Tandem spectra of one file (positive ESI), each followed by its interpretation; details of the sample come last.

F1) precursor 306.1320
107.073 39 C7H9N+•
108.080 12 C7H10N+ (loss of C9H10O5)
120.080 33 C8H10N+ (loss of C8H10O5)
121.088 31 C8H11N+•
122.059 14 C7H8NO+ (loss of C9H12O4)
123.068 20 C7H9NO+•
146.096 11 C10H12N+ (loss of C6H8O5)
200.143 11 C14H18N+ (loss of C2H2O5)
216.101 13 C13H14NO2+ (loss of C3H6O3)
218.117 35 C13H16NO2+ (loss of C3H4O3)
218.153 19 C14H20NO+ (loss of C2O4)
242.117 12 C15H16NO2+ (loss of CH2O2 + H2O)
244.132 64 C15H18NO2+ (loss of CH2O3)
260.090 13 C14H14NO4+ (loss of C2H6O)
262.107 15
262.143 132 C15H20NO3+ (loss of CO2)
288.122 19 C16H18NO4+ (loss of H2O)
306.132 999 C16H20NO5+ precursor
Annotation?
Tentative composition C16H20NO5+. Elutes at 57 s.

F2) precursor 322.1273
107.073 61
118.086 19
120.080 27
161.128 20
162.131 17
176.107 14
192.101 127 C11H14NO2+ (loss of C5H6O4)
234.148 29 C14H20NO2+ (loss of C2O4)
260.127 42 C15H18NO3+ (loss of CH2O3)
262.106 674 C14H16NO4+ (loss of C2H4O2)
276.123 31
278.137 291 C15H20NO4+ (loss of CO2)
290.100 20
304.119 16
322.127 999 C16H20NO6+ precursor
What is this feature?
Ion formula C16H20NO6+; adduct and structure open. Elutes at 55 s.

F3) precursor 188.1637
83.049 181 C5H7O+ (loss of C5H15NO)
98.096 100 C6H12N+ (loss of C4H10O2)
99.080 6
101.059 98 C5H9O2+ (loss of C5H13N)
114.091 17 C6H12NO+ (loss of C4H10O)
130.122 68 C7H16NO+ (loss of C3H6O)
139.111 26 C9H15O+ (loss of CH7NO)
156.138 9 C9H18NO+ (loss of CH4O)
170.153 102 C10H20NO+ (loss of H2O)
188.164 999 C10H22NO2+ precursor
What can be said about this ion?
Ion formula C10H22NO2+; adduct and structure open. Elutes at 64 s.

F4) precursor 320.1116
107.073 108 C7H9N+•
120.080 33
131.073 29
146.096 79 C10H12N+ (loss of C6H6O6)
191.093 54
192.101 47 C11H14NO2+ (loss of C5H4O4)
232.132 64 C14H18NO2+ (loss of C2O4)
248.127 80 C14H18NO3+ (loss of C2O3)
258.111 156 C15H16NO3+ (loss of CH2O3)
276.122 999 C15H18NO4+ (loss of CO2)
302.102 30
320.113 485 C16H18NO6+ precursor
What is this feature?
Tentative composition C16H18NO6+. Another ion of the same compound would help confirm this. Elutes at 49 s.

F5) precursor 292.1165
107.073 89 C7H9N+•
120.080 29 C8H10N+ (loss of C7H8O5)
122.060 22 C7H8NO+ (loss of C8H10O4)
123.067 36 C7H9NO+•
146.096 25 C10H12N+ (loss of C5H6O5)
162.091 17 C10H12NO+ (loss of C5H6O4)
186.127 34 C13H16N+ (loss of C2H2O5)
191.094 21 C11H13NO2+•
202.122 11 C13H16NO+ (loss of C2H2O4)
204.137 24 C13H18NO+ (loss of C2O4)
218.116 30 C13H16NO2+ (loss of C2H2O3)
230.117 104 C14H16NO2+ (loss of CH2O3)
232.096 21 C13H14NO3+ (loss of C2H4O2)
246.111 132 C14H16NO3+ (loss of CH2O2)
248.127 132 C14H18NO3+ (loss of CO2)
264.121 25 C14H18NO4+ (loss of CO)
274.103 18
292.116 999 C15H18NO5+ precursor
Identity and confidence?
Ion formula C15H18NO5+; adduct and structure open. Elutes at 65 s.

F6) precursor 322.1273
107.072 158 C7H9N+•
120.080 79 C8H10N+
192.101 463 C11H14NO2+ (loss of C5H6O4)
234.148 103 C14H20NO2+ (loss of C2O4)
260.127 103 C15H18NO3+ (loss of CH2O3)
262.106 334 C14H16NO4+ (loss of C2H4O2)
276.122 20
278.137 948 C15H20NO4+ (loss of CO2)
290.101 51 C15H16NO5+ (loss of CH4O)
304.117 32
322.127 999 C16H20NO6+ precursor
What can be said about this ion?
Ion formula C16H20NO6+; adduct and structure open. Elutes at 61 s.

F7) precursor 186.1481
75.935 14
83.049 136 C5H7O+ (loss of C5H13NO)
84.081 88 C5H10N+ (loss of C5H10O2)
86.096 139 C5H12N+ (loss of C5H8O2)
102.091 113 C5H12NO+ (loss of C5H8O)
109.101 74 C8H13+ (loss of C2H7NO2)
112.075 65 C6H10NO+ (loss of C4H10O)
112.112 266 C7H14N+ (loss of C3H6O2)
115.954 27
126.091 20 C7H12NO+ (loss of C3H8O)
126.127 64 C8H16N+ (loss of C2H4O2)
128.106 384 C7H14NO+ (loss of C3H6O)
133.964 42
154.122 116 C9H16NO+ (loss of CH4O)
155.106 29 C9H15O2+ (loss of CH5N)
162.967 20
168.138 394 C10H18NO+ (loss of H2O)
186.148 999 C10H20NO2+ precursor
Annotation?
Ion formula C10H20NO2+; adduct and structure open. Elutes at 40 s.

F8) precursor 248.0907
98.060 61 C5H8NO+ (loss of C8H6O3)
107.073 208 C7H9N+•
108.080 23 C7H10N+ (loss of C6H4O4)
116.070 6
118.146 6
128.950 6
146.096 23 C10H12N+ (loss of C3H2O4)
146.961 8
152.069 6
170.081 40
176.106 53 C11H14NO+ (loss of C2O3)
204.101 35 C12H14NO2+ (loss of CO2)
213.086 7
220.095 6
224.927 60
230.115 25
231.097 45
248.091 999 C13H14NO4+ precursor
What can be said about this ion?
Ion formula C13H14NO4+; adduct and structure open. Elutes at 50 s.

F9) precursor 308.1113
107.072 95 C7H9N+•
120.080 40 C8H10N+ (loss of C7H8O6)
162.091 676 C10H12NO+ (loss of C5H6O5)
218.117 32 C13H16NO2+ (loss of C2H2O4)
236.128 36 C13H18NO3+ (loss of C2O3)
246.111 339 C14H16NO3+ (loss of CH2O3)
262.106 36 C14H16NO4+ (loss of CH2O2)
264.122 120 C14H18NO4+ (loss of CO2)
276.122 26
290.101 76 C15H16NO5+ (loss of H2O)
290.138 40
308.111 999 C15H18NO6+ precursor
Identity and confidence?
Likely formula C15H17NO6 ([M+H]+, ion C15H18NO6+). Elutes at 49 s.
Ranked candidates for C15H17NO6 [M+H]+: CCC1(O)C(=O)OCc2c1cc1n(c2=O)CCC12OCCO2 (0.39); not listed (0.61)

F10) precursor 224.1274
113.963 34
131.974 15
141.958 44
148.111 9
155.974 29
159.969 49
164.070 131 C9H10NO2+ (loss of C3H8O)
164.106 7
165.054 7
177.956 27
178.084 9
178.122 20 C11H16NO+ (loss of CH2O2)
182.081 272 C9H12NO3+ (loss of C3H6)
182.902 53
200.971 28
206.080 24
206.116 29 C12H16NO2+ (loss of H2O)
224.127 999 C12H18NO3+ precursor
What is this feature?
Ion formula C12H18NO3+; adduct and structure open. Elutes at 63 s.

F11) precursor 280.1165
84.959 6
107.073 36 C7H9N+•
122.059 7 C7H8NO+ (loss of C7H10O4)
123.067 8
136.075 11 C8H10NO+ (loss of C6H8O4)
146.096 6
180.102 5
192.101 19 C11H14NO2+ (loss of C3H4O3)
192.137 7
218.117 8 C13H16NO2+ (loss of CH2O3)
220.096 6
234.111 181 C13H16NO3+ (loss of CH2O2)
235.072 15
236.127 19 C13H18NO3+ (loss of CO2)
262.107 21 C14H16NO4+ (loss of H2O)
262.144 10
280.117 999 C14H18NO5+ precursor
What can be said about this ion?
Ion formula C14H18NO5+; adduct and structure open. Elutes at 50 s.

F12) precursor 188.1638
83.049 154 C5H7O+ (loss of C5H15NO)
98.096 151 C6H12N+ (loss of C4H10O2)
99.080 6
101.059 85 C5H9O2+ (loss of C5H13N)
114.091 12 C6H12NO+ (loss of C4H10O)
130.122 54 C7H16NO+ (loss of C3H6O)
139.111 17 C9H15O+ (loss of CH7NO)
156.138 12 C9H18NO+ (loss of CH4O)
170.153 267 C10H20NO+ (loss of H2O)
188.164 999 C10H22NO2+ precursor
Which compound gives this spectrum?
Ion formula C10H22NO2+; adduct and structure open. Elutes at 59 s.

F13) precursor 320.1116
107.073 92
120.080 30
146.096 36
191.093 21
232.132 40 C14H18NO2+ (loss of C2O4)
248.127 27
258.111 182 C15H16NO3+ (loss of CH2O3)
276.122 999 C15H18NO4+ (loss of CO2)
320.112 147 C16H18NO6+ precursor
What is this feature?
Tentative composition C16H18NO6+. Another ion of the same compound would help confirm this. Elutes at 56 s.

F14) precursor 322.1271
107.072 95 C7H9N+•
120.080 41 C8H10N+
176.106 15
192.101 170 C11H14NO2+ (loss of C5H6O4)
234.148 47 C14H20NO2+ (loss of C2O4)
260.127 53 C15H18NO3+ (loss of CH2O3)
262.106 395 C14H16NO4+ (loss of C2H4O2)
276.121 18
278.137 496 C15H20NO4+ (loss of CO2)
290.100 28 C15H16NO5+ (loss of CH4O)
304.116 15
322.127 999 C16H20NO6+ precursor
What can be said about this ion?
Ion formula C16H20NO6+; adduct and structure open. Elutes at 48 s.

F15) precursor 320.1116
107.073 120 C7H9N+•
108.081 33
120.080 44 C8H10N+
131.073 49
146.096 173 C10H12N+ (loss of C6H6O6)
174.091 32
190.085 81 C11H12NO2+ (loss of C5H6O4)
191.093 116 C11H13NO2+•
192.101 51 C11H14NO2+ (loss of C5H4O4)
218.081 27
230.117 35
232.132 111 C14H18NO2+ (loss of C2O4)
248.127 174 C14H18NO3+ (loss of C2O3)
258.111 103 C15H16NO3+ (loss of CH2O3)
260.091 29
276.122 999 C15H18NO4+ (loss of CO2)
302.103 40
320.112 561 C16H18NO6+ precursor
Best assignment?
Tentative composition C16H18NO6+. Another ion of the same compound would help confirm this. Elutes at 62 s.

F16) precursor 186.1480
83.049 160 C5H7O+ (loss of C5H13NO)
84.081 98 C5H10N+ (loss of C5H10O2)
84.959 52
86.096 132 C5H12N+ (loss of C5H8O2)
102.091 132 C5H12NO+ (loss of C5H8O)
109.101 33 C8H13+ (loss of C2H7NO2)
112.075 99 C6H10NO+ (loss of C4H10O)
112.112 416 C7H14N+ (loss of C3H6O2)
115.953 31
126.090 33 C7H12NO+ (loss of C3H8O)
126.127 81 C8H16N+ (loss of C2H4O2)
128.106 434 C7H14NO+ (loss of C3H6O)
133.964 32
154.122 210 C9H16NO+ (loss of CH4O)
155.106 23 C9H15O2+ (loss of CH5N)
168.047 24
168.138 432 C10H18NO+ (loss of H2O)
186.148 999 C10H20NO2+ precursor
What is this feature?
Ion formula C10H20NO2+; adduct and structure open. Elutes at 67 s.

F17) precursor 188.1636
83.049 79 C5H7O+ (loss of C5H15NO)
98.096 240 C6H12N+ (loss of C4H10O2)
101.059 44 C5H9O2+ (loss of C5H13N)
111.044 13
128.070 19
130.122 28 C7H16NO+ (loss of C3H6O)
156.138 17
170.118 12
170.153 580 C10H20NO+ (loss of H2O)
188.164 999 C10H22NO2+ precursor
Best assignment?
Likely formula C10H21NO2 ([M+H]+, ion C10H22NO2+). Elutes at 46 s.

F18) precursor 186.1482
83.049 197 C5H7O+ (loss of C5H13NO)
84.081 151 C5H10N+ (loss of C5H10O2)
84.959 40
86.096 137 C5H12N+ (loss of C5H8O2)
98.096 18
102.091 189 C5H12NO+ (loss of C5H8O)
109.101 30 C8H13+ (loss of C2H7NO2)
110.096 15
112.075 85 C6H10NO+ (loss of C4H10O)
112.112 102 C7H14N+ (loss of C3H6O2)
115.954 17
126.091 30 C7H12NO+ (loss of C3H8O)
126.127 114 C8H16N+ (loss of C2H4O2)
128.106 636 C7H14NO+ (loss of C3H6O)
133.964 29
154.122 43 C9H16NO+ (loss of CH4O)
168.138 641 C10H18NO+ (loss of H2O)
186.148 999 C10H20NO2+ precursor
What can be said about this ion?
Ion formula C10H20NO2+; adduct and structure open. Elutes at 61 s.

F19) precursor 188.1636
83.049 187 C5H7O+ (loss of C5H15NO)
98.096 8 C6H12N+ (loss of C4H10O2)
99.080 6
101.059 100 C5H9O2+ (loss of C5H13N)
114.091 18 C6H12NO+ (loss of C4H10O)
130.122 72 C7H16NO+ (loss of C3H6O)
139.111 23 C9H15O+ (loss of CH7NO)
170.153 41 C10H20NO+ (loss of H2O)
188.164 999 C10H22NO2+ precursor
Identity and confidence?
Ion formula C10H22NO2+; adduct and structure open. Elutes at 70 s.

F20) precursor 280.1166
107.072 33 C7H9N+•
120.080 6 C8H10N+ (loss of C6H8O5)
136.075 12 C8H10NO+ (loss of C6H8O4)
162.091 6 C10H12NO+ (loss of C4H6O4)
176.106 5 C11H14NO+ (loss of C3H4O4)
192.101 13 C11H14NO2+ (loss of C3H4O3)
194.081 12 C10H12NO3+ (loss of C4H6O2)
218.117 14 C13H16NO2+ (loss of CH2O3)
220.095 10 C12H14NO3+ (loss of C2H4O2)
234.111 125 C13H16NO3+ (loss of CH2O2)
235.107 6
236.127 25 C13H18NO3+ (loss of CO2)
236.155 14
262.107 29 C14H16NO4+ (loss of H2O)
262.142 6
280.117 999 C14H18NO5+ precursor
What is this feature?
Ion formula C14H18NO5+; adduct and structure open. Elutes at 43 s.

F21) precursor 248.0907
92.049 8
107.073 272 C7H9N+•
108.080 37 C7H10N+ (loss of C6H4O4)
120.080 11 C8H10N+ (loss of C5H4O4)
148.112 11 C10H14N+ (loss of C3O4)
160.096 7
176.106 72 C11H14NO+ (loss of C2O3)
204.101 55 C12H14NO2+ (loss of CO2)
230.117 11
248.091 999 C13H14NO4+ precursor
What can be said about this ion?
Ion formula C13H14NO4+; adduct and structure open. Elutes at 65 s.

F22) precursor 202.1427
83.049 65 C5H7O+ (loss of C5H13NO2)
84.081 88 C5H10N+ (loss of C5H10O3)
86.060 21
100.075 172 C5H10NO+ (loss of C5H10O2)
102.091 110 C5H12NO+ (loss of C5H8O2)
107.072 26
124.111 25
128.070 60 C6H10NO2+ (loss of C4H10O)
142.085 26
142.122 18
146.081 375 C6H12NO3+ (loss of C4H8)
170.118 53 C9H16NO2+ (loss of CH4O)
170.153 433
184.132 705 C10H18NO2+ (loss of H2O)
184.169 348
202.143 999 C10H20NO3+ precursor
Which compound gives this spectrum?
Likely formula C10H19NO3 ([M+H]+, ion C10H20NO3+). Elutes at 66 s.

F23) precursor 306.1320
107.072 85 C7H9N+•
108.080 18 C7H10N+ (loss of C9H10O5)
120.080 30 C8H10N+ (loss of C8H10O5)
121.088 18
123.068 23
146.096 24 C10H12N+ (loss of C6H8O5)
176.106 20 C11H14NO+ (loss of C5H6O4)
200.142 31 C14H18N+ (loss of C2H2O5)
218.117 25 C13H16NO2+ (loss of C3H4O3)
218.153 55 C14H20NO+ (loss of C2O4)
244.132 63 C15H18NO2+ (loss of CH2O3)
262.108 27
262.143 438 C15H20NO3+ (loss of CO2)
288.123 9
306.132 999 C16H20NO5+ precursor
Best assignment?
Tentative composition C16H20NO5+. Elutes at 49 s.

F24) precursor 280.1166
107.073 30 C7H9N+•
123.068 11
136.075 39 C8H10NO+ (loss of C6H8O4)
150.091 9
162.091 11 C10H12NO+ (loss of C4H6O4)
176.106 9
180.101 11 C10H14NO2+ (loss of C4H4O3)
190.122 10 C12H16NO+ (loss of C2H2O4)
192.101 12 C11H14NO2+ (loss of C3H4O3)
194.080 10 C10H12NO3+ (loss of C4H6O2)
218.116 19 C13H16NO2+ (loss of CH2O3)
218.154 11
234.112 240 C13H16NO3+ (loss of CH2O2)
236.127 17 C13H18NO3+ (loss of CO2)
236.164 10
262.106 27 C14H16NO4+ (loss of H2O)
262.143 21
280.117 999 C14H18NO5+ precursor
Annotation?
Ion formula C14H18NO5+; adduct and structure open. Elutes at 63 s.

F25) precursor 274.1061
107.073 20
144.080 18 C10H10N+ (loss of C5H6O4)
146.096 10 C10H12N+ (loss of C5H4O4)
158.096 11 C11H12N+ (loss of C4H4O4)
170.096 210 C12H12N+ (loss of C3H4O4)
171.103 7
184.112 6
186.091 14 C12H12NO+ (loss of C3H4O3)
188.070 8
190.085 6
202.122 15 C13H16NO+ (loss of C2O3)
214.085 12 C13H12NO2+ (loss of C2H4O2)
215.093 142 C13H13NO2+•
228.101 8
230.117 69 C14H16NO2+ (loss of CO2)
246.111 12 C14H16NO3+ (loss of CO)
256.095 6
274.106 999 C15H16NO4+ precursor
Best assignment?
Ion formula C15H16NO4+; adduct and structure open. Elutes at 71 s.

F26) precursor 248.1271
92.049 5
107.072 149 C7H9N+•
108.080 30 C7H10N+ (loss of C7H8O3)
120.080 7 C8H10N+ (loss of C6H8O3)
146.096 6
148.111 8 C10H14N+ (loss of C4H4O3)
176.106 38 C11H14NO+ (loss of C3H4O2)
204.101 29 C12H14NO2+ (loss of C2H4O)
230.117 7 C14H16NO2+ (loss of H2O)
248.127 999 C14H18NO3+ precursor
What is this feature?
Ion formula C14H18NO3+; adduct and structure open. Elutes at 65 s.

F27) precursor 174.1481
83.049 260 C5H7O+ (loss of C4H13NO)
98.096 29
99.080 24
101.059 103 C5H9O2+ (loss of C4H11N)
114.054 23
124.111 28
139.111 92 C9H15O+ (loss of H2O + NH3)
142.122 74 C8H16NO+ (loss of CH4O)
156.138 999 C9H18NO+ (loss of H2O)
174.148 420 C9H20NO2+ precursor
Identity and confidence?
Likely formula C9H19NO2 ([M+H]+, ion C9H20NO2+). Elutes at 66 s.

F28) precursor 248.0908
107.073 261 C7H9N+•
108.080 7
144.065 7
158.096 6
176.106 71 C11H14NO+ (loss of C2O3)
188.070 6
204.101 62 C12H14NO2+ (loss of CO2)
230.117 10
248.091 999 C13H14NO4+ precursor
Annotation?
Ion formula C13H14NO4+; adduct and structure open. Elutes at 58 s.

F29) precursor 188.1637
83.049 169 C5H7O+ (loss of C5H15NO)
98.096 287 C6H12N+ (loss of C4H10O2)
101.059 89 C5H9O2+ (loss of C5H13N)
113.095 7
114.091 13 C6H12NO+ (loss of C4H10O)
130.122 57 C7H16NO+ (loss of C3H6O)
139.111 21 C9H15O+ (loss of CH7NO)
156.138 23 C9H18NO+ (loss of CH4O)
170.153 262 C10H20NO+ (loss of H2O)
188.164 999 C10H22NO2+ precursor
Identity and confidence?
Ion formula C10H22NO2+; adduct and structure open. Elutes at 40 s.

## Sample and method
Source given for the study: environmental samples
Mass spectrometer: Q Exactive
Material: soil dissolved organic matter
Setting: Amazon rain-forest soil
Method: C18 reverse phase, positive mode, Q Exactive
Extract: solid phase extraction (PPL), methanol
Data set: Soil DOM
Repository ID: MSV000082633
